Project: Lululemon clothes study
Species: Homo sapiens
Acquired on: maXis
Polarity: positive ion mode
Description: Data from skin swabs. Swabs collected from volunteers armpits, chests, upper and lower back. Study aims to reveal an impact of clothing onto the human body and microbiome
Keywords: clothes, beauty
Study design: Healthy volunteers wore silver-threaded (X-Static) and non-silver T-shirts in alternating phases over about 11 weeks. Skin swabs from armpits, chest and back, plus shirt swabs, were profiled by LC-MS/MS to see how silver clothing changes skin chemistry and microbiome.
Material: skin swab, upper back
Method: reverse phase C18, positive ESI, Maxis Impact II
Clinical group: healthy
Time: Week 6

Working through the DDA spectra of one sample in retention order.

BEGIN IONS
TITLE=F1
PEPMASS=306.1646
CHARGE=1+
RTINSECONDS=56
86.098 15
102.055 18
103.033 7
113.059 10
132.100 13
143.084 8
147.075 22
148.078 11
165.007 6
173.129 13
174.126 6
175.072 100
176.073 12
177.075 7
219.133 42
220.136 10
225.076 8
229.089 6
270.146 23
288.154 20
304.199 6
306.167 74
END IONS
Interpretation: C12H24N3O6+; most likely C12H23N3O6 as [M+H]+. No structure assigned. Class: Polypeptides.
Peak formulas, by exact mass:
  m/z 306.167 C12H24N3O6+ (precursor)
  m/z 288.154 C12H22N3O5+ loss of H2O
  m/z 270.146 C12H20N3O4+ loss of 2 H2O
  m/z 219.133 C9H19N2O4+ loss of C3H5NO2
  m/z 175.072 C6H11N2O4+
  m/z 173.129 C8H17N2O2+
  m/z 147.075 C5H11N2O3+
  m/z 143.084 C11H11+
  m/z 113.059 C6H9O2+
  m/z 102.055 C4H8NO2+
  m/z 86.098 C5H12N+
Ranked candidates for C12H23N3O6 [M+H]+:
  30% Ser-Ser-Leu, CC(C)CC(NC(=O)C(CO)NC(=O)C(N)CO)C(=O)O
  11% Ser-Ser-Ile, CCC(C)C(NC(=O)C(CO)NC(=O)C(N)CO)C(=O)O
  59% not listed

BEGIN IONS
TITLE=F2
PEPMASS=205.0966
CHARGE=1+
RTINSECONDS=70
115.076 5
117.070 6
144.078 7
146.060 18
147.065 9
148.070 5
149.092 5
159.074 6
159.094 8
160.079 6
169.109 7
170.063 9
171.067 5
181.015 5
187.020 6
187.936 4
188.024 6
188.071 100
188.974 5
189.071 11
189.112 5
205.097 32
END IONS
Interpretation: C11H13N2O2+; most likely C11H12N2O2 as [M+H]+. No structure assigned.
Peak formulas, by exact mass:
  m/z 205.097 C11H13N2O2+ (precursor)
  m/z 188.071 C11H10NO2+ loss of NH3
  m/z 146.060 C9H8NO+ loss of C2H5NO
  m/z 117.070 C9H9+ loss of C2H4N2O2
Ranked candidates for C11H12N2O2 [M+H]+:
  22% Tryptophan, NC(Cc1c[nH]c2ccccc12)C(=O)O
  4% 2-(1H-indol-3-ylmethylamino)acetic acid, O=C(O)CNCc1c[nH]c2ccccc12
  74% not listed

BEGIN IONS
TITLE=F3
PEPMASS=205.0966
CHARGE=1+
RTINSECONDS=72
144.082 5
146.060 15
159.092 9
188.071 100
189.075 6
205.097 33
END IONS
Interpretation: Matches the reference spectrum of Tryptophan. Formula C11H12N2O2, ion [M+H]+, structure NC(Cc1c[nH]c2ccccc12)C(=O)O. Ambiguous: O=C(O)CNCc1c[nH]c2ccccc12 fits too.
Peak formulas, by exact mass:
  m/z 205.097 C11H13N2O2+ (precursor)
  m/z 188.071 C11H10NO2+ loss of NH3
  m/z 159.092 C10H11N2+ loss of CH2O2
  m/z 146.060 C9H8NO+ loss of C2H5NO
  m/z 144.082 C10H10N+ loss of CH3NO2

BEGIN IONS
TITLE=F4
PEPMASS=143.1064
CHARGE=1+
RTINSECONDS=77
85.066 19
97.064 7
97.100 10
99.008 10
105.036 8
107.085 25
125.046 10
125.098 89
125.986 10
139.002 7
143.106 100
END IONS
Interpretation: C8H15O2+; most likely C8H14O2 as [M+H]+. No structure assigned.
Peak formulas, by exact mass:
  m/z 143.106 C8H15O2+ (precursor)
  m/z 125.098 C8H13O+ loss of H2O
  m/z 107.085 C8H11+ loss of 2 H2O
  m/z 97.100 C7H13+ loss of CH2O2
  m/z 97.064 C6H9O+ loss of C2H6O
  m/z 85.066 C5H9O+ loss of C3H6O
Ranked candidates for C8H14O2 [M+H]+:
  23% CCCC1CCCC(=O)O1
  12% gamma-Octanolactone, CCCCC1CCC(=O)O1
  65% not listed

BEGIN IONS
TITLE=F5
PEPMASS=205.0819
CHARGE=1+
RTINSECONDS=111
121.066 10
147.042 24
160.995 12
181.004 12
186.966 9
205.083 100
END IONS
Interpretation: Composition C10H14NaO3+; not identified further. Another ion of the same compound would help confirm this.
Peak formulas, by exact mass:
  m/z 205.083 C10H14NaO3+ (precursor)
  m/z 147.042 C7H8NaO2+ loss of C3H6O
  m/z 121.066 C8H9O+ loss of C2H5NaO2

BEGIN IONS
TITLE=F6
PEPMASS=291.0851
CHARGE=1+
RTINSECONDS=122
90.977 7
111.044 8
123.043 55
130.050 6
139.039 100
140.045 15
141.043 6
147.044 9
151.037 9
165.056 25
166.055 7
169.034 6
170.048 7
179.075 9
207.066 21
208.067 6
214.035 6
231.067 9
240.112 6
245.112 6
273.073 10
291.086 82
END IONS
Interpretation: Composition C15H15O6+; not identified further. Class: Flavonoids.
Peak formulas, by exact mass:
  m/z 291.086 C15H15O6+ (precursor)
  m/z 273.073 C15H13O5+ loss of H2O
  m/z 231.067 C13H11O4+ loss of C2H4O2
  m/z 207.066 C11H11O4+ loss of C4H4O2
  m/z 165.056 C9H9O3+
  m/z 147.044 C9H7O2+
  m/z 139.039 C7H7O3+
  m/z 123.043 C7H7O2+
  m/z 111.044 C6H7O2+
Ranked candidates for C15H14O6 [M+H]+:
  26% epicatechin, Oc1cc(O)c2c(c1)OC(c1ccc(O)c(O)c1)C(O)C2
  9% 2-(2,3-dihydroxyphenyl)-3,4-dihydro-2H-chromene-3,5,7-triol, Oc1cc(O)c2c(c1)OC(c1cccc(O)c1O)C(O)C2
  4% Oc1cc(C2Oc3cccc(O)c3CC2O)cc(O)c1O
  61% not listed

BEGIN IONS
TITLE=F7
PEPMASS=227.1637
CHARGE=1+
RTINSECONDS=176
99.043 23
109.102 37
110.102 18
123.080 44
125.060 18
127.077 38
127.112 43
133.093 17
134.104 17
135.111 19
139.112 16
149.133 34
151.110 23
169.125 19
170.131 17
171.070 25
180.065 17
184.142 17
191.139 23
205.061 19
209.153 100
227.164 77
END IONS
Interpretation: Composition C13H23O3+; not identified further.
Peak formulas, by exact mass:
  m/z 227.164 C13H23O3+ (precursor)
  m/z 209.153 C13H21O2+ loss of H2O
  m/z 149.133 C11H17+ loss of C2H6O3
  m/z 139.112 C9H15O+ loss of C4H8O2
  m/z 127.112 C8H15O+
  m/z 127.077 C7H11O2+
  m/z 125.060 C7H9O2+
  m/z 123.080 C8H11O+
  m/z 109.102 C8H13+
  m/z 99.043 C5H7O2+

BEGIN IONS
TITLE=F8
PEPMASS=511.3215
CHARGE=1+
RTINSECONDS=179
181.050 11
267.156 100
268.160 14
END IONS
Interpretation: Composition C26H48NaO8+; not identified further.
Peak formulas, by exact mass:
  m/z 181.050 C9H9O4+

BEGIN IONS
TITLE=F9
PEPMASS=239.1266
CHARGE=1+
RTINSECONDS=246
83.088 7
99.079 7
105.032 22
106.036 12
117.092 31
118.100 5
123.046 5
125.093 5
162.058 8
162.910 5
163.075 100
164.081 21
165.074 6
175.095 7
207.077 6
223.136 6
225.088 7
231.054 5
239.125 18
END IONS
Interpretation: C13H19O4+; most likely C13H18O4 as [M+H]+. No structure assigned.
Peak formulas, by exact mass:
  m/z 175.095 C8H15O4+ loss of C5H4
  m/z 163.075 C10H11O2+ loss of C3H8O2
  m/z 123.046 C7H7O2+
  m/z 117.092 C6H13O2+
  m/z 105.032 C7H5O+
  m/z 99.079 C6H11O+
Ranked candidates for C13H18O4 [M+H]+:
  30% 1-(2-hydroxypropoxy)propan-2-yl benzoate, CC(O)COCC(C)OC(=O)c1ccccc1
  12% 3-(3-hydroxypropoxy)propyl benzoate, O=C(OCCCOCCCO)c1ccccc1
  6% 2-(2-hydroxypropoxy)propyl benzoate, CC(O)COC(C)COC(=O)c1ccccc1
  6% 1-(1-hydroxypropan-2-yloxy)propan-2-yl benzoate, CC(CO)OCC(C)OC(=O)c1ccccc1
  3% 2-(1-hydroxypropan-2-yloxy)propyl benzoate, CC(CO)OC(C)COC(=O)c1ccccc1
  43% not listed

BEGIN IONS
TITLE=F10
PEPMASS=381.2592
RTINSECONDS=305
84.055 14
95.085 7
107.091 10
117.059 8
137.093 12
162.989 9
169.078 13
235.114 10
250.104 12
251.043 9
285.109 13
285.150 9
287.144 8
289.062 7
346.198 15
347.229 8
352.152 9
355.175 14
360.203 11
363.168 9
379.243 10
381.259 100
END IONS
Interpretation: Unknown.

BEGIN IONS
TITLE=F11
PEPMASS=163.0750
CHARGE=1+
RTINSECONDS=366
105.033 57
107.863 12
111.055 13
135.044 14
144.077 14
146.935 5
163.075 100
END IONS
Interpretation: C10H11O2+; most likely C10H10O2 as [M+H]+. No structure assigned.
Peak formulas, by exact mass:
  m/z 163.075 C10H11O2+ (precursor)
  m/z 135.044 C8H7O2+ loss of C2H4
  m/z 105.033 C7H5O+ loss of C3H6O
Ranked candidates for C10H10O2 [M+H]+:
  30% Benzoylacetone, CC(=O)CC(=O)c1ccccc1
  10% Allyl benzoate, C=CCOC(=O)c1ccccc1
  7% 1-(7-methoxycyclohepta-1,3,4,6-tetraen-1-yl)ethanone, COC1=CC=C=CC=C1C(C)=O
  53% not listed
